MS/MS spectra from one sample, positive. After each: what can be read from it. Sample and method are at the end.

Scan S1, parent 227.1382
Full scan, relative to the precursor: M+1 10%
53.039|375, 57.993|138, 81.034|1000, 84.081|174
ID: C11H19N2O3+; most likely C11H18N2O3 as [M+H]+. No structure assigned. Class: Carboxylic acids and derivatives. It comes off at 13.6 min. CE 53.
Possible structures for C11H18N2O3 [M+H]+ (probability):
  2-amino-6-(furan-2-ylmethylamino)hexanoic acid, NC(CCCCNCc1ccco1)C(=O)O, p=0.44
  6-amino-2-(furan-2-ylmethylamino)hexanoic acid, NCCCCC(NCc1ccco1)C(=O)O, p=0.10
  N6-(1-Methylcycloprop-2-enecarboxamido)lysine (CpK), CC1(C(=O)NCCCCC(N)C(=O)O)C=C1, p=0.07
  something else, p=0.39
Peaks:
  53.039 C4H5+
  57.993 CNO2+
  81.034 C5H5O+
  84.081 C5H10N+

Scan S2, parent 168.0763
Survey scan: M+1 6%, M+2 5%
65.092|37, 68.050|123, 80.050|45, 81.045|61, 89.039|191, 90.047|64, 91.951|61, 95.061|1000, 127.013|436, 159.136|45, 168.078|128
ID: Best structure, with high confidence: Spinacine, O=C(O)C1Cc2[nH]cnc2CN1 (C7H9N3O2, [M+H]+). It comes off at 15.4 min. CE 53.
Possible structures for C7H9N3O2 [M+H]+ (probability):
  Spinacine, O=C(O)C1Cc2[nH]cnc2CN1, p=0.92
  something else, p=0.08
Peaks:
  68.050 C4H6N+
  80.050 C5H6N+ loss of C2H4N2O2
  81.045 C4H5N2+ loss of C3H5NO2
  95.061 C5H7N2+ loss of C2H3NO2
  168.078 C7H10N3O2+ (precursor)

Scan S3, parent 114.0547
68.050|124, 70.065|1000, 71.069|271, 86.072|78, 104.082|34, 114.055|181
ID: C5H8NO2+; most likely C5H7NO2 as [M+H]+. No structure assigned. It comes off at 12.8 min. CE 53.
Possible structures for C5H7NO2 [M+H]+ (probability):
  3,4-Dihydro-2H-pyrrole-5-carboxylic acid, O=C(O)C1=NCCC1, p=0.24
  6-oxa-1-azabicyclo[3.2.0]heptan-7-one, O=C1OC2CCCN12, p=0.05
  something else, p=0.71
Peaks:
  68.050 C4H6N+ loss of CH2O2
  70.065 C4H8N+ loss of CO2
  114.055 C5H8NO2+ (precursor)

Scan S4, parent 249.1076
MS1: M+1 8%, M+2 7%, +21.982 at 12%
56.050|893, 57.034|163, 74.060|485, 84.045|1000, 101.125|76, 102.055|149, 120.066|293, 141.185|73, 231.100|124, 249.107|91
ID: C9H17N2O6+; most likely C9H16N2O6 as [M+H]+. No structure assigned. It comes off at 12.3 min. CE 53.
Possible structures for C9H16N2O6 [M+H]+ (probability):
  gamma-glutamylthreonine, CC(O)C(NC(=O)CCC(N)C(=O)O)C(=O)O, p=0.10
  Glu-Thr, CC(O)C(NC(=O)C(N)CCC(=O)O)C(=O)O, p=0.08
  something else, p=0.82
Peaks:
  56.050 C3H6N+
  57.034 C3H5O+
  74.060 C3H8NO+
  84.045 C4H6NO+
  102.055 C4H8NO2+
  120.066 C4H10NO3+
  249.107 C9H17N2O6+ (precursor)

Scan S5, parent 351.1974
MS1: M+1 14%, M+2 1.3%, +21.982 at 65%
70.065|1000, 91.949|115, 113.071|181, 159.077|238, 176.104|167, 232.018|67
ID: Ion formula C12H27N6O6+; adduct and structure open. It comes off at 12.7 min. CE 53.
Possible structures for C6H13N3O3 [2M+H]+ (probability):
  Citrulline, NC(=O)NCCCC(N)C(=O)O, p=0.30
  something else, p=0.70
Peaks:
  70.065 C4H8N+
  113.071 C5H9N2O+
  159.077 C6H11N2O3+
  176.104 C6H14N3O3+

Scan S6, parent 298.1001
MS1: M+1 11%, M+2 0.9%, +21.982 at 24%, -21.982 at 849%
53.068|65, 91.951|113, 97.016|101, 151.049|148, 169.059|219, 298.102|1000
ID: C10H17N3NaO6+; most likely C10H17N3O6 as [M+Na]+. No structure assigned. Another ion of the same compound would help confirm this. It comes off at 13.0 min. CE 53.
Peaks:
  97.016 C4H3NO2+•
  151.049 C5H8N2NaO2+
  169.059 C5H10N2NaO3+
  298.102 C10H17N3NaO6+ (precursor)

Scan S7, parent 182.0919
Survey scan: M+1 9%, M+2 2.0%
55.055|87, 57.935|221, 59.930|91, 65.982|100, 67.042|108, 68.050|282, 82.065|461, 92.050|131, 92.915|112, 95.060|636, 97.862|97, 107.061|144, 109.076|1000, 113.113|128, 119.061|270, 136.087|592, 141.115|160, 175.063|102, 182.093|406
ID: C8H12N3O2+; most likely C8H11N3O2 as [M+H]+. No structure assigned. Class: Carboxylic acids and derivatives. It comes off at 13.7 min. CE 53.
Possible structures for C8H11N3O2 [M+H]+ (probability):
  Cn1cnc2c1CC(C(=O)O)NC2, p=0.08
  CC1NC(C(=O)O)Cc2[nH]cnc21, p=0.05
  something else, p=0.87
Peaks:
  55.055 C4H7+
  68.050 C4H6N+
  82.065 C5H8N+
  92.050 C6H6N+ loss of C2H6N2O2
  95.060 C5H7N2+ loss of C3H5NO2
  107.061 C6H7N2+ loss of C2H5NO2
  109.076 C6H9N2+ loss of C2H3NO2
  119.061 C7H7N2+ loss of CH5NO2
  136.087 C7H10N3+ loss of CH2O2
  182.093 C8H12N3O2+ (precursor)

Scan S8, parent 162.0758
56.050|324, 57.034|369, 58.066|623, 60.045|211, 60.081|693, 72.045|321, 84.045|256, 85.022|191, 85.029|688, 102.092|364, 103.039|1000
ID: Ion formula C6H12NO4+; adduct and structure open. It comes off at 14.7 min. CE 53.
Possible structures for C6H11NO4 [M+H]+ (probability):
  3-aminoadipic acid, NC(CCC(=O)O)CC(=O)O, p=0.05
  Aminoadipate, NC(CCCC(=O)O)C(=O)O, p=0.04
  6-amino-4-hydroxy-6-oxohexanoic acid, NC(=O)CC(O)CCC(=O)O, p=0.04
  something else, p=0.87
Peaks:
  56.050 C3H6N+
  57.034 C3H5O+
  58.066 C3H8N+
  60.045 C2H6NO+
  60.081 C3H10N+
  72.045 C3H6NO+ loss of C3H6O3
  84.045 C4H6NO+ loss of C2H6O3
  85.029 C4H5O2+ loss of C2H7NO2
  103.039 C4H7O3+ loss of C2H5NO

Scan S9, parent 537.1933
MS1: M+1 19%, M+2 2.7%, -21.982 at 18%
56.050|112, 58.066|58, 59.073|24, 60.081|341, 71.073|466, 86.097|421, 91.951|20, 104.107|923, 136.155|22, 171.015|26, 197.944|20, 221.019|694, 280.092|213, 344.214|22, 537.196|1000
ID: Ion formula C16H40N2NaO12P2+; adduct and structure open. It comes off at 13.8 min. CE 53.
Possible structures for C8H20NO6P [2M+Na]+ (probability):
  Glycero-3-phosphocholine, C[N+](C)(C)CCOP(=O)([O-])OCC(O)CO, p=0.30
  something else, p=0.70
Peaks:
  56.050 C3H6N+
  58.066 C3H8N+
  60.081 C3H10N+
  86.097 C5H12N+
  104.107 C5H14NO+
  280.092 C8H20NNaO6P+
  537.196 C16H40N2NaO12P2+ (precursor)

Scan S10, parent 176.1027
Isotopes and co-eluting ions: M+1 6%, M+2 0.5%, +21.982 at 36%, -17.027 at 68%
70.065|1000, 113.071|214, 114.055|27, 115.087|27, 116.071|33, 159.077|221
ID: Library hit: Citrulline; C6H13N3O3; [M+H]+; C(=O)(O)C(N)CCCNC(=N)O. It comes off at 12.6 min. CE 53.
Peaks:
  70.065 C4H8N+
  113.071 C5H9N2O+ loss of CH5NO2
  114.055 C5H8NO2+ loss of CH6N2O
  115.087 C5H11N2O+ loss of CH3NO2
  116.071 C5H10NO2+ (*CCCC(N)C(=O)O)
  159.077 C6H11N2O3+ loss of NH3

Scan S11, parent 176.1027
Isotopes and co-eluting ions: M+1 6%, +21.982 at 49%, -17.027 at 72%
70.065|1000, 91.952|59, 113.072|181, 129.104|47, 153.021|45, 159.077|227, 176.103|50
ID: Best structure, with high confidence: Citrulline, NC(=O)NCCCC(N)C(=O)O (C6H13N3O3, [M+H]+). Class: Carboxylic acids and derivatives. It comes off at 13.0 min. CE 53.
Possible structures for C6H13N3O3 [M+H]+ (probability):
  Citrulline, NC(=O)NCCCC(N)C(=O)O, p=0.93
  something else, p=0.07
Peaks:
  70.065 C4H8N+
  113.072 C5H9N2O+ loss of CH5NO2
  159.077 C6H11N2O3+ loss of NH3
  176.103 C6H14N3O3+ (precursor)

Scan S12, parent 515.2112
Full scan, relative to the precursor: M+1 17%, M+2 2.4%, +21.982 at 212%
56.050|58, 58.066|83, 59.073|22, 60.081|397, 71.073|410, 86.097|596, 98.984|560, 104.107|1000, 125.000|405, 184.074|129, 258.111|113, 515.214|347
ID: Ion formula C16H41N2O12P2+; adduct and structure open. It comes off at 13.9 min. CE 53.
Possible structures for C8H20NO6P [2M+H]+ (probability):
  Glycero-3-phosphocholine, C[N+](C)(C)CCOP(=O)([O-])OCC(O)CO, p=0.30
  something else, p=0.70
Peaks:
  56.050 C3H6N+
  58.066 C3H8N+
  60.081 C3H10N+
  86.097 C5H12N+
  98.984 H4O4P+
  104.107 C5H14NO+
  125.000 C2H6O4P+
  184.074 C5H15NO4P+
  258.111 C8H21NO6P+
  515.214 C16H41N2O12P2+ (precursor)

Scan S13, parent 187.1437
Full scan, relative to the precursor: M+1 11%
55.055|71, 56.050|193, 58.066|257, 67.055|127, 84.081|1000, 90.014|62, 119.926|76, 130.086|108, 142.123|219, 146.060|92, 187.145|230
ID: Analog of NIL (CC(N)=NCCCCC(N)C(=O)O); mass difference -0.9952, +CH -N. Ion C9H19N2O2+, neutral C9H18N2O2. The formula is firmer than the structure. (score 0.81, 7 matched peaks). It comes off at 14.5 min. CE 53.
Peaks:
  55.055 C4H7+
  56.050 C3H6N+
  58.066 C3H8N+
  67.055 C5H7+
  84.081 C5H10N+
  130.086 C6H12NO2+ loss of C3H7N
  142.123 C8H16NO+ loss of CH3NO
  187.145 C9H19N2O2+ (precursor)

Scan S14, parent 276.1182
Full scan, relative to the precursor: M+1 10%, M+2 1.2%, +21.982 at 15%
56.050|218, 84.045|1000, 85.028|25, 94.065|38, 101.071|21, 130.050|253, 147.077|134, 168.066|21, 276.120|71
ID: [M+H]+ of C10H17N3O6. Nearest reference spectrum gamma-Glutamylglutamine, NC(=O)CCC(NC(=O)CCC(N)C(=O)O)C(=O)O; the fit is partial, so an isomer is as likely. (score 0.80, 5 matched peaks). It comes off at 13.0 min. CE 53.
Peaks:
  84.045 C4H6NO+
  101.071 C4H9N2O+
  130.050 C5H8NO3+
  147.077 C5H11N2O3+
  168.066 C8H10NO3+
  276.120 C10H18N3O6+ (precursor)

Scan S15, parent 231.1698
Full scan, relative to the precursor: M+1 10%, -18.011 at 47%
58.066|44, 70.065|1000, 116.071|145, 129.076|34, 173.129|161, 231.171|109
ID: Ion formula C11H23N2O3+; adduct and structure open. It comes off at 14.1 min. CE 53.
Peaks:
  58.066 C3H8N+
  70.065 C4H8N+
  116.071 C5H10NO2+
  173.129 C8H17N2O2+ loss of C3H6O
  231.171 C11H23N2O3+ (precursor)

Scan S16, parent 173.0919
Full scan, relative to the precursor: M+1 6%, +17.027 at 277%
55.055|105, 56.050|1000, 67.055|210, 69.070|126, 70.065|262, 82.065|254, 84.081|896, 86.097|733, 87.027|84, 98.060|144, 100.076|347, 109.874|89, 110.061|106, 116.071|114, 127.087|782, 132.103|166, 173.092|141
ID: Ion formula C7H13N2O3+; adduct and structure open. Class: Carboxylic acids and derivatives. It comes off at 12.3 min. CE 53.
Peaks:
  55.055 C4H7+
  56.050 C3H6N+
  67.055 C5H7+
  69.070 C5H9+
  70.065 C4H8N+
  82.065 C5H8N+ loss of C2H5NO3
  84.081 C5H10N+ loss of C2H3NO3
  86.097 C5H12N+ loss of C2HNO3
  98.060 C5H8NO+ loss of C2H5NO2
  100.076 C5H10NO+ loss of C2H3NO2
  110.061 C6H8NO+ loss of CH5NO2
  116.071 C5H10NO2+ loss of C2H3NO
  127.087 C6H11N2O+ loss of CH2O2
  173.092 C7H13N2O3+ (precursor)

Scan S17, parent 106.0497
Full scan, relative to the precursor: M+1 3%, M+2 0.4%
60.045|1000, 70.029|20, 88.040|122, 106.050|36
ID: Best structure, with high confidence: SERINE, NC(CO)C(=O)O (C3H7NO3, [M+H]+). It comes off at 12.1 min. CE 53.
Possible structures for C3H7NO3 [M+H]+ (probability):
  SERINE, NC(CO)C(=O)O, p=0.92
  something else, p=0.08
Peaks:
  60.045 C2H6NO+ loss of CH2O2
  88.040 C3H6NO2+ loss of H2O
  106.050 C3H8NO3+ (precursor)

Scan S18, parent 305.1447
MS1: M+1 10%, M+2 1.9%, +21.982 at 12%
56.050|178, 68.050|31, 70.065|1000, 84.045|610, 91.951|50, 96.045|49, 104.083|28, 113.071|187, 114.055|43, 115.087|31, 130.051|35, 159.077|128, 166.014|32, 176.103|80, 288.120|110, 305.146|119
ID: C11H21N4O6+; most likely C11H20N4O6 as [M+H]+. No structure assigned. Class: Carboxylic acids and derivatives. It comes off at 13.0 min. CE 53.
Possible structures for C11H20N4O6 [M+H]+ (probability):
  gamma-glutamylcitrulline, NC(=O)NCCCC(NC(=O)CCC(N)C(=O)O)C(=O)O, p=0.45
  NC(=O)NCCCC(N)C(=O)NC(CCC(=O)O)C(=O)O (in silico), p=0.07
  something else, p=0.48
Peaks:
  56.050 C3H6N+
  70.065 C4H8N+
  84.045 C4H6NO+
  96.045 C5H6NO+
  113.071 C5H9N2O+
  114.055 C5H8NO2+
  159.077 C6H11N2O3+
  176.103 C6H14N3O3+
  288.120 C11H18N3O6+ loss of NH3
  305.146 C11H21N4O6+ (precursor)

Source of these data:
Species: Rattus norvegicus
Mass spectrometer: Thermo Q Exactive Orbitrap
Sample metadata: treatment: vehicle (saline); health: control (group housed); time: 3 weeks treatment; material: serum; group: Control; chromatography: HILIC; SeQuant ZIC-HILIC (150 x 2.1mm,5um)
Title: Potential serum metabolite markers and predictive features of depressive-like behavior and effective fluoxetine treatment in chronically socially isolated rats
